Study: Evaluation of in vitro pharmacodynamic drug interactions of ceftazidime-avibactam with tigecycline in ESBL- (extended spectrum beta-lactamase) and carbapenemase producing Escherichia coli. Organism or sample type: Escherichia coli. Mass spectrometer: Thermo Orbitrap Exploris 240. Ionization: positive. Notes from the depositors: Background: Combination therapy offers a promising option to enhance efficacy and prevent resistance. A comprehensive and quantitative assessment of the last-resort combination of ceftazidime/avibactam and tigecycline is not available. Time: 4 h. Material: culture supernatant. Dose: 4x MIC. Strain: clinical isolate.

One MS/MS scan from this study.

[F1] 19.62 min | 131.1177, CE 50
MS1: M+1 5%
m/z 86.0964,1000 (C5H12N+ loss of CH3NO);69.0698,542 (C5H9+ loss of CH6N2O);114.0915,379 (C6H12NO+ loss of NH3);46.0287,374 (CH4NO+ loss of C5H11N);58.0288,333 (C2H4NO+ loss of C4H11N);131.1181,187 (precursor);103.0544,168;85.0476,117;41.0385,96 (C3H5+ loss of C3H10N2O);85.0845,95;57.0332,86 (C3H5O+ loss of C3H10N2);103.1230,81 (C5H15N2+ loss of CO);82.0735,77
Result: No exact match. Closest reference: C3:0 Cadaverine, CCC(=O)NCCCCCN ([M+H]+ 159.1492), shifted by -28.0313 (-C2H4). That gives C6H14N2O ([M+H]+). Treat the relationship as a lead only.
